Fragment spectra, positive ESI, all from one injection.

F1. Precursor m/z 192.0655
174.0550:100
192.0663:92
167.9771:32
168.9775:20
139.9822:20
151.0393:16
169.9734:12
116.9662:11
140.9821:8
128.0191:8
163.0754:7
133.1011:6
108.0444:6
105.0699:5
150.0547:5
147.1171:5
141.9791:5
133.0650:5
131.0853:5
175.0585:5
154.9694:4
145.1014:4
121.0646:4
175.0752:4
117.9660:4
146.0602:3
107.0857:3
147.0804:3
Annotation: The ion is C10H10NO3+. Estimated probability 0.96. Retention 1.8 min.

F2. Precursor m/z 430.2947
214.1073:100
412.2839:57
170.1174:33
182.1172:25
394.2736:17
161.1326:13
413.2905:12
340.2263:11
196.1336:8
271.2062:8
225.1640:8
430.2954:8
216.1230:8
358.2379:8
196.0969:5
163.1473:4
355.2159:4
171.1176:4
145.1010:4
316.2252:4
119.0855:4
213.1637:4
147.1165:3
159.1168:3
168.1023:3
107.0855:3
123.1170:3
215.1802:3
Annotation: Level 2: C26H39NO4 | [M+H]+ | CCC(C)c1c(O)c(C(=O)C2C3C(C)CC(C)CC3C=CC2C2(C)OC2C)c(O)n1C. Retention 1.4 min.

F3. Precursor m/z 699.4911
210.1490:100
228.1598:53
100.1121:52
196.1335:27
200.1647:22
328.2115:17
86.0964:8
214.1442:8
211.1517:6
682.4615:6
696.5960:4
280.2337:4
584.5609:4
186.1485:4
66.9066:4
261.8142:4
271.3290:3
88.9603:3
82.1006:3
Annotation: [M+NH4]+ of C36H63N3O9. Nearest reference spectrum Enniatin A, CCC(C)C1C(=O)OC(C(C)C)C(=O)N(C)C(C(C)CC)C(=O)OC(C(C)C)C(=O)N(C)C(C(C)CC)C(=O)OC(C(C)C)C(=O)N1C; the fit is partial, so an isomer is as likely. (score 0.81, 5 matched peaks). Retention 0.9 min.

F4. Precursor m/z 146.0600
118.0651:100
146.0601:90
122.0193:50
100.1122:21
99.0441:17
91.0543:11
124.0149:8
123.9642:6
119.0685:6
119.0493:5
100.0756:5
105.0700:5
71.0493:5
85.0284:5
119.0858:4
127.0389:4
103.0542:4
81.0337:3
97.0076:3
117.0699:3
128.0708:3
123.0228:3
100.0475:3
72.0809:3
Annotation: Peaks explained: 118.0651 C8H8N+, 91.0543 C7H7+. The ion is C9H8NO+. Estimated probability 1.00. Retention 1.8 min.

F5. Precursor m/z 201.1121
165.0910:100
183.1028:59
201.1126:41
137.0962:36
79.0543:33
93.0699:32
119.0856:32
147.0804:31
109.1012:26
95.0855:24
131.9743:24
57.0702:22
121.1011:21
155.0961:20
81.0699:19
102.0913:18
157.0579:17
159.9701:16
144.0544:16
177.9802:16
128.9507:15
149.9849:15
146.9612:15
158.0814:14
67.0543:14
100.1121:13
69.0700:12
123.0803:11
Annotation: Likely formula C10H16O4 ([M+H]+, ion C10H17O4+). Estimated probability 0.90. Retention 2.0 min.

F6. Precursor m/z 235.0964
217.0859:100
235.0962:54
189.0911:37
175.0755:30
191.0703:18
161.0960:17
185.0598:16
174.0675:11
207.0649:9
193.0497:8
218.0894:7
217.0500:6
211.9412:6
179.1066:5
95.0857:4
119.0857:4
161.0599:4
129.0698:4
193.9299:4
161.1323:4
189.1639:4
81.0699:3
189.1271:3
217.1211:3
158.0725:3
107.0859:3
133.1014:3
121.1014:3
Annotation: Peaks explained: 217.0859 C13H13O3+, 189.0911 C12H13O2+, 175.0755 C11H11O2+. Likely formula C13H14O4 ([M+H]+, ion C13H15O4+). Estimated probability 0.83. Retention 0.8 min.

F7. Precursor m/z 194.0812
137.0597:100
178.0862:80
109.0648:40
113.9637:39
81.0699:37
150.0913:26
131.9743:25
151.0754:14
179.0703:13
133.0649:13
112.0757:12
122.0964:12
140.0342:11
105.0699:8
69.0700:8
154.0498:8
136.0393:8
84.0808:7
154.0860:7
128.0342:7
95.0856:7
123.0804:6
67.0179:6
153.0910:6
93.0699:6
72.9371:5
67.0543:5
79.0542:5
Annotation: The ion is C10H12NO3+. Estimated probability 0.96. Retention 1.7 min.

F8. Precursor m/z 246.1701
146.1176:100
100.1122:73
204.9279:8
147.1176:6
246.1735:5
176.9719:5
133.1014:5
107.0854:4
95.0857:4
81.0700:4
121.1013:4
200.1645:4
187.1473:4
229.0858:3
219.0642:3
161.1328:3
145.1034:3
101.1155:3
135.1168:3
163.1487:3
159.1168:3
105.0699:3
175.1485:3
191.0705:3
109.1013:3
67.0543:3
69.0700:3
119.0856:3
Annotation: The ion is C12H24NO4+. Estimated probability 1.00. Retention 0.7 min.

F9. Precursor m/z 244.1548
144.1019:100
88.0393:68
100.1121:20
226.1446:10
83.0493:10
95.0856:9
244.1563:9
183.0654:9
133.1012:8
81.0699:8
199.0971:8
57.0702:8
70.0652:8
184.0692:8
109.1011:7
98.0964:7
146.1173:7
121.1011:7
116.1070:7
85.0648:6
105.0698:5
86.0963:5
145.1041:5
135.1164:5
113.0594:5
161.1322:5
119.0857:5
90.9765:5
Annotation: Main product ions: 144.1019 C7H14NO2+, 100.1121 C6H14N+, 88.0393 C3H6NO2+. The ion is C12H22NO4+. Estimated probability 0.99. Retention 1.3 min.

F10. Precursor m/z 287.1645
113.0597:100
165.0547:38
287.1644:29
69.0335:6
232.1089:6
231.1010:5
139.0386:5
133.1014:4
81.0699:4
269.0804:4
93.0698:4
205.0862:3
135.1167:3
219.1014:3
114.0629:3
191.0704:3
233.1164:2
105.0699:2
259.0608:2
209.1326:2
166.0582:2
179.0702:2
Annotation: Fragments: 231.1010 C14H15O3+, 165.0547 C9H9O3+, 113.0597 C6H9O2+, 69.0335 C4H5O+. The ion is C18H23O3+. Estimated probability 0.99. Retention 0.8 min.

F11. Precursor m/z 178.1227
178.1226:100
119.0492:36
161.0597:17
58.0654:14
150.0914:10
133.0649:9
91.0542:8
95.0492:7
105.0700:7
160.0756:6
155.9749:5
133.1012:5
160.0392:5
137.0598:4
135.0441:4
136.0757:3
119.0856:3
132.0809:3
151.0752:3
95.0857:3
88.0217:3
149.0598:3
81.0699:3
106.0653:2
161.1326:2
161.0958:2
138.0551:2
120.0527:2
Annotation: Assigned ions: 150.0914 C9H12NO+, 119.0492 C8H7O+, 58.0654 C3H8N+. The ion is C11H16NO+. Estimated probability 0.96. Retention 0.8 min.
Structure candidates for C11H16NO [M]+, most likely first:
  (2-formylphenyl)methyl-trimethylazanium, C[N+](C)(C)Cc1ccccc1C=O 0.25
  trimethyl(phenacyl)azanium, C[N+](C)(C)CC(=O)c1ccccc1 0.04
  (3-formylphenyl)methyl-trimethylazanium, C[N+](C)(C)Cc1cccc(C=O)c1 0.03
  none of these 0.68

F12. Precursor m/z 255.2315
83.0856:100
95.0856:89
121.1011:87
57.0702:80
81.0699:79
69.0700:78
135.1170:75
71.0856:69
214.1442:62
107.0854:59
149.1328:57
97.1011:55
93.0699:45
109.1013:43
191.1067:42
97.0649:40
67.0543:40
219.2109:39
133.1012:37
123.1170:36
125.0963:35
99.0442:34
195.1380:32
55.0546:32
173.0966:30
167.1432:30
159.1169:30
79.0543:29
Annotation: The ion is C16H31O2+. Estimated probability 1.00. Retention 1.8 min.

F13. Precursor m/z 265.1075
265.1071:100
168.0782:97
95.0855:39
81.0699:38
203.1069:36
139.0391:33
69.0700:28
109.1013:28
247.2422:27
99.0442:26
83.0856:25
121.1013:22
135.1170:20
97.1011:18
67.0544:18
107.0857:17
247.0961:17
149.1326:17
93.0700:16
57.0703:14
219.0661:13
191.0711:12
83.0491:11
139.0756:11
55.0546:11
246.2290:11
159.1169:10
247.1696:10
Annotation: Fragments: 203.1069 C13H15O2+, 95.0855 C7H11+, 81.0699 C6H9+. The ion is C14H17O5+. Estimated probability 0.99. Retention 0.8 min.

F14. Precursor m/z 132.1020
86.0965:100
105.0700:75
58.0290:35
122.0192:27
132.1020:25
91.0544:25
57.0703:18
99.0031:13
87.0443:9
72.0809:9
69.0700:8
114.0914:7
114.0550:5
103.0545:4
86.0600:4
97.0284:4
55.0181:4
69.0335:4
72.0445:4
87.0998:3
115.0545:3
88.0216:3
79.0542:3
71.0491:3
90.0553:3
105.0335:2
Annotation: Main product ions: 86.0965 C5H12N+, 58.0290 C2H4NO+, 57.0703 C4H9+. Likely formula C6H13NO2 ([M+H]+, ion C6H14NO2+). Estimated probability 0.95. Retention 1.6 min.
Structure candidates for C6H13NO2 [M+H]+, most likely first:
  Leucine, CC(C)CC(N)C(=O)O 0.15
  Isoleucine, CCC(C)C(N)C(=O)O 0.04
  Norleucine, CCCCC(N)C(=O)O 0.04
  none of these 0.77

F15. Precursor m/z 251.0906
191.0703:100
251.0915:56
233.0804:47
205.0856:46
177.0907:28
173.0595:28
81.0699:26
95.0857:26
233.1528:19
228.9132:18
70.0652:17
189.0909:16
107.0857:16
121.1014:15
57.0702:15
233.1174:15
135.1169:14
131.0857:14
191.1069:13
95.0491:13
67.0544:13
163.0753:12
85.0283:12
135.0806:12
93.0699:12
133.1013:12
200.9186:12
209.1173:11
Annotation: Fragments: 233.0804 C13H13O4+, 205.0856 C12H13O3+, 191.0703 C11H11O3+, 177.0907 C11H13O2+, 173.0595 C11H9O2+, 81.0699 C6H9+. Ion C13H15O5+; neutral C13H14O5, RDBE 7; structure open. Retention 1.1 min.

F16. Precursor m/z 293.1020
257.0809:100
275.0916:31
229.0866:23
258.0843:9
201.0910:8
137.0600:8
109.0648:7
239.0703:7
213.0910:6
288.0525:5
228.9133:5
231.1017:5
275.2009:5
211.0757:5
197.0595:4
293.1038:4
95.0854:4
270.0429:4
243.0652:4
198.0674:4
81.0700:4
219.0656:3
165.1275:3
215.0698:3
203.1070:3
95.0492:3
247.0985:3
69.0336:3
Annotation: Main product ions: 275.0916 C15H15O5+, 257.0809 C15H13O4+, 229.0866 C14H13O3+, 201.0910 C13H13O2+. Tentative: Altenuene (C15H16O6, [M+H]+), COc1cc(O)c2c(c1)C1=CC(O)C(O)CC1(C)OC2=O, or a close isomer. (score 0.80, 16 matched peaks). Retention 0.8 min.

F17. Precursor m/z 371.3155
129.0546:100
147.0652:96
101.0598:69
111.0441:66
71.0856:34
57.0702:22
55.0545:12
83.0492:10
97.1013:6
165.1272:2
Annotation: Fragment formulas: 147.0652 C6H11O4+, 129.0546 C6H9O3+, 111.0441 C6H7O2+, 101.0598 C5H9O2+, 71.0856 C5H11+, 57.0702 C4H9+. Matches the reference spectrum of Di(2-ethylhexyl) adipate. Formula C22H42O4, ion [M+H]+, structure CCCCC(CC)COC(=O)CCCCC(=O)OCC(CC)CCCC. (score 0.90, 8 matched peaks). Retention 0.9 min.

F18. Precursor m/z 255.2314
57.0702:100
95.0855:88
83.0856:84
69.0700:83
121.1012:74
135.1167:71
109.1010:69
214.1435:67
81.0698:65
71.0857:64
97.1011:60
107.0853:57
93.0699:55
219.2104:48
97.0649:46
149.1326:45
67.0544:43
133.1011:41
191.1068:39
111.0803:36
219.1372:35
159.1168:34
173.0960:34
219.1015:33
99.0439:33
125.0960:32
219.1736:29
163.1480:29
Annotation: The ion is C16H31O2+. Estimated probability 1.00. Retention 1.4 min.

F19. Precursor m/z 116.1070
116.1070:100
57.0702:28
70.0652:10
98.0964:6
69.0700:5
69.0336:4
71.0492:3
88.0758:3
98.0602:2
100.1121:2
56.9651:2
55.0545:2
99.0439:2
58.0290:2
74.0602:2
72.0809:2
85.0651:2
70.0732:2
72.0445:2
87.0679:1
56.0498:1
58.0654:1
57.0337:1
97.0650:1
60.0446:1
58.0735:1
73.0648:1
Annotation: The ion is C6H14NO+. Estimated probability 1.00. Retention 1.9 min.

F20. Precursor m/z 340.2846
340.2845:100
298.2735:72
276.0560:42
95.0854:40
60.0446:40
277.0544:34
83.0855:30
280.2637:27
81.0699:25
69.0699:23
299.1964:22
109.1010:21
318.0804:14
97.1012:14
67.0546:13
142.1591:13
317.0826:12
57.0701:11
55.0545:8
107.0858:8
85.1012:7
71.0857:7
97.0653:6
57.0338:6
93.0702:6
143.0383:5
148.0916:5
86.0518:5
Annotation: The ion is C20H38NO3+. Estimated probability 1.00. Retention 0.8 min.

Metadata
Mass spectrometer: Q Exactive
Study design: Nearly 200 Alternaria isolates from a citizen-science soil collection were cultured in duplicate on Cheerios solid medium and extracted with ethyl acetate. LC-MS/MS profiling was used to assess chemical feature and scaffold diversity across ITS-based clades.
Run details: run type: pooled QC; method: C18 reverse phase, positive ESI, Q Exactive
Dataset: Chemical and Genetic Fungal Diversity
Keywords: LCMS, ALTERNARIA
Accession: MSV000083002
